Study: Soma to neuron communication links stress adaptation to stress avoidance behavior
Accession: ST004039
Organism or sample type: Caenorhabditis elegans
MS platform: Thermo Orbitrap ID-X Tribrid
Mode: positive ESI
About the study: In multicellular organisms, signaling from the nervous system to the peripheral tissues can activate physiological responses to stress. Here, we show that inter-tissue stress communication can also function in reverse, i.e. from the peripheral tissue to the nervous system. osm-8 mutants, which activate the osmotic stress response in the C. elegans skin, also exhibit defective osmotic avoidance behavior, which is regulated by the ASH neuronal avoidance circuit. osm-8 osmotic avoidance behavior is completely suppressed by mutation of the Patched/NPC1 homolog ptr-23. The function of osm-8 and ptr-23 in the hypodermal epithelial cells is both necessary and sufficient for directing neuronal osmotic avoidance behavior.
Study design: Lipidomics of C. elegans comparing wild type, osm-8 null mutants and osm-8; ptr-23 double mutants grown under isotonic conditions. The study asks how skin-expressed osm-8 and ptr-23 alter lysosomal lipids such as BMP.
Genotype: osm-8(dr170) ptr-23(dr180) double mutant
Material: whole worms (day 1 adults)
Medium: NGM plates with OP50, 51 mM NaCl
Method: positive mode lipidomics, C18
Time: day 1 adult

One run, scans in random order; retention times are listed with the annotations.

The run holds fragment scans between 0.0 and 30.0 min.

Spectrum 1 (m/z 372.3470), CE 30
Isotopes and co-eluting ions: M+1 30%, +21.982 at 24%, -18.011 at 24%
197.0064[0.38]  125.1337[0.46]  97.1009[0.33](C7H13+)  88.1120[1.00](C5H14N+)  83.0851[0.53](C6H11+)  69.0698[0.32](C5H9+)
ID: Composition C22H46NO3+; not identified further. RT = 2.6 min

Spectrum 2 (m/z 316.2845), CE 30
221.8997[0.37]  111.0437[0.64](C6H7O2+)  102.0914[0.52](C5H12NO+)  74.0601[1.00](C3H8NO+)
ID: Composition C18H38NO3+; not identified further. RT = 3.3 min

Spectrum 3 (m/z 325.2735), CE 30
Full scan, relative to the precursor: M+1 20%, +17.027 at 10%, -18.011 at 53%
325.2712[1.00](C20H37O3+ (precursor))  135.1170[0.20](C10H15+)  126.0628[0.13]  123.1162[0.10](C9H15+)  123.0801[0.20](C8H11O+)  121.1012[0.20](C9H13+)  109.1008[0.24](C8H13+)  102.0650[0.13]  101.8716[0.11]  97.1008[0.15](C7H13+)  95.0850[0.21](C7H11+)  83.0855[0.34](C6H11+)  69.0697[0.16](C5H9+)  57.0699[0.14](C4H9+)  55.0543[0.12](C4H7+)
ID: Composition C20H37O3+; not identified further. RT = 2.8 min

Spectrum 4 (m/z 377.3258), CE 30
361.9899[0.43]  206.8658[0.46]  133.0859[1.00]  123.0797[0.42](C8H11O+)  111.0807[0.69](C7H11O+)  97.0645[0.59](C6H9O+)  89.0592[0.69]  71.0856[0.72](C5H11+)  59.0603[0.89]  57.0698[0.87](C4H9+)  57.0335[0.63](C3H5O+)
ID: Ion C21H45O5+, likely [M+H]+ of C21H44O5; structure open. RT = 3.4 min.
Structure candidates for C21H44O5 [M+H]+, most likely first: 0.44 2-[2-[2-(2-tridecoxyethoxy)ethoxy]ethoxy]ethanol, CCCCCCCCCCCCCOCCOCCOCCOCCO | 0.56 other

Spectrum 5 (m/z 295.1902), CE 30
153.0578[0.66]  109.1008[1.00](C8H13+)  69.0697[0.71](C5H9+)
ID: Composition C17H27O4+; not identified further. RT = 3.1 min

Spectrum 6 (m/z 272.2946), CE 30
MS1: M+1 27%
272.2953[0.15](C17H38NO+ (precursor))  255.1233[0.10]  254.2838[1.00](C17H36N+ (loss of H2O))  219.1029[0.07]  195.1378[0.06]  167.1065[0.18]  111.0441[0.15]  59.0035[0.06]
ID: Ion C17H38NO+, likely [M+H]+ of C17H37NO; structure open. RT = 2.4 min

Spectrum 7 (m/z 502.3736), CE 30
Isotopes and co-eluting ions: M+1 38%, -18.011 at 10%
359.2025[0.27]  291.2316[0.51]  289.2631[0.19]  247.2052[0.36](C17H27O+)  209.1177[0.24](C12H17O3+)  177.1126[0.32]  165.0915[0.54](C10H13O2+)  133.0857[0.95]  121.9959[0.20]  121.0650[0.30](C8H9O+)  99.0437[0.20](C5H7O2+)  89.0593[1.00]  88.1123[0.22]  85.1013[0.22](C6H13+)  71.0856[0.37](C5H11+)
ID: Composition C27H52NO7+; not identified further. RT = 2.8 min

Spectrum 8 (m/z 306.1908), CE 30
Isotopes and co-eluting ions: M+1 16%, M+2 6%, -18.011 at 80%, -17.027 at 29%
113.0599[1.00](C6H9O2+)  107.0706[0.66](C4H11O3+)  71.0852[0.70](C5H11+)  57.0694[0.68](C4H9+)
ID: Composition C14H28NO6+; not identified further. RT = 3.4 min

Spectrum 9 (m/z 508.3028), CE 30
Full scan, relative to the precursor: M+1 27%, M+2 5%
368.2874[0.06]  367.2837[1.00](C22H39O4+)  308.2949[0.02]  265.2521[0.03]  121.1008[0.02]  109.1008[0.03]  97.1008[0.03]  95.0853[0.04](C7H11+)  83.0853[0.03]  81.0697[0.03]  69.0697[0.02]
ID: Composition C24H47NO8P+; not identified further. RT = 3.5 min

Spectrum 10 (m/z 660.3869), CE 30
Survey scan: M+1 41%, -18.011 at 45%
650.8141[0.02]  185.0768[0.03]  184.0730[1.00](C5H15NO4P+)  86.0963[0.03]
ID: Composition C33H59NO10P+; not identified further. RT = 3.0 min

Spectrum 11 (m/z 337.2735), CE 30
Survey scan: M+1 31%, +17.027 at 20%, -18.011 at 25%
269.9155[0.52]  183.1772[0.45]  137.1327[0.77](C10H17+)  135.1166[0.49](C10H15+)  123.1167[1.00](C9H15+)  123.0805[0.48](C8H11O+)  119.1135[0.40]  111.1168[0.49](C8H15+)  109.1013[0.97](C8H13+)  95.0853[0.70](C7H11+)  83.0848[0.54](C6H11+)  69.0699[0.76](C5H9+)
ID: Composition C21H37O3+; not identified further. May be an in-source fragment. RT = 3.6 min

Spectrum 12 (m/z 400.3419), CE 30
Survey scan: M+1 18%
400.3424[1.00](C23H46NO4+ (precursor))  360.9109[0.05]  341.2679[0.13](C20H37O4+ (loss of C3H9N))  137.0952[0.04](C9H13O+)  88.1119[0.08](C5H14N+)  85.0282[0.75](C4H5O2+)  60.0808[0.13](C3H10N+)
ID: CAR 16:0, C23H45NO4, [M+H]+; acylcarnitine by its class-specific fragments. RT = 2.9 min

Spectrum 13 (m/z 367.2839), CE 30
367.2846[1.00](C22H39O4+ (precursor))  197.8710[0.26]  123.1168[0.38](C9H15+)  123.0812[0.28]  109.1013[0.32](C8H13+)  97.1011[0.48](C7H13+)  95.0855[0.30](C7H11+)  83.0850[0.28](C6H11+)  81.0697[0.30](C6H9+)  69.0699[0.32](C5H9+)  54.9188[0.27]
ID: Composition C22H39O4+; not identified further. RT = 3.5 min

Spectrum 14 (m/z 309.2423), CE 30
291.2690[0.25]  253.1607[0.25]  217.9416[0.26]  197.1896[0.40](C13H25O+)  179.1789[0.25](C13H23+)  167.1426[0.38](C11H19O+)  151.1482[0.35](C11H19+)  150.8999[0.25]  139.9397[0.26]  137.1329[0.57](C10H17+)  135.1175[0.26](C10H15+)  123.1165[1.00](C9H15+)  123.0807[0.29](C8H11O+)  121.1008[0.32](C9H13+)  111.1166[0.44](C8H15+)  111.0803[0.33](C7H11O+)  109.1011[0.65](C8H13+)  95.0856[0.35](C7H11+)
ID: Composition C19H33O3+; not identified further. RT = 2.9 min

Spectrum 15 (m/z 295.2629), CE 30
295.2653[0.37](C19H35O2+ (precursor))  149.1331[0.33](C11H17+)  135.1157[0.37](C10H15+)  123.1171[1.00](C9H15+)  123.0806[0.47](C8H11O+)  109.1010[0.57](C8H13+)  83.0853[0.28](C6H11+)  62.0600[0.49]
ID: Composition C19H35O2+; not identified further. RT = 2.5 min

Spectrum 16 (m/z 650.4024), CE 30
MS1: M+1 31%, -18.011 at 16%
650.4034[0.04](C32H61NO10P+ (precursor))  186.0778[0.02]  185.0761[0.05]  184.0730[1.00](C5H15NO4P+)  86.0962[0.03]
ID: Lipid PC 24:2;O2 (C32H61NO10P, [M]+); chains and positions are not fixed. RT = 3.6 min

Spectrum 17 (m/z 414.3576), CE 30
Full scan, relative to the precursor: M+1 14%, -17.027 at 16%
414.3579[1.00](C24H48NO4+ (precursor))  355.2860[0.08]  265.0904[0.05]  151.0759[0.05](C9H11O2+)  119.0849[0.13](C9H11+)  85.0282[0.70](C4H5O2+)  60.0805[0.10](C3H10N+)
ID: Composition C24H48NO4+; not identified further. Class: Fatty Acyls. RT = 3.3 min

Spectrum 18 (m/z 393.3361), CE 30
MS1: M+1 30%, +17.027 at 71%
393.3401[0.21](C25H45O3+ (precursor))  375.3270[0.25]  371.7224[0.18]  267.2311[0.42](C17H31O2+)  188.0535[0.19]  133.0861[0.16]  127.1112[1.00](C8H15O+)  123.1163[0.18](C9H15+)  109.1008[0.35](C8H13+)  95.0856[0.25](C7H11+)  60.9357[0.17]
ID: Ion formula probably C25H45O3+. RT = 3.4 min

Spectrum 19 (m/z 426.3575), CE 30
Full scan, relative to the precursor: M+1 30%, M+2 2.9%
426.3575[1.00](C25H48NO4+ (precursor))  367.2841[0.06](C22H39O4+ (loss of C3H9N))  265.2525[0.03]  247.2432[0.02]  144.1017[0.04](C7H14NO2+)  97.1012[0.02]  95.0852[0.02]  88.1118[0.02]  85.0282[0.81](C4H5O2+)  60.0807[0.11](C3H10N+)
ID: Composition C25H48NO4+; not identified further. RT = 3.1 min

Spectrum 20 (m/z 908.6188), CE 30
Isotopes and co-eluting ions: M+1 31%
908.6209[0.35](C54H87NO8P+ (precursor))  725.4492[0.03]  720.2477[0.02]  581.3808[0.06]  499.3060[0.02]  493.4037[0.03]  328.2506[0.03]  298.2009[0.05](C16H28NO4+)  216.1229[0.02]  210.2215[0.02]  185.0767[0.05]  184.0731[1.00](C5H15NO4P+)  184.0522[0.04]  166.1591[0.04]  104.1070[0.02]  100.9580[0.03]
ID: Fragments are those of a phosphatidylcholine. Mass fits PC 46:11, C54H86NO8P, as [M+H]+. RT = 2.8 min
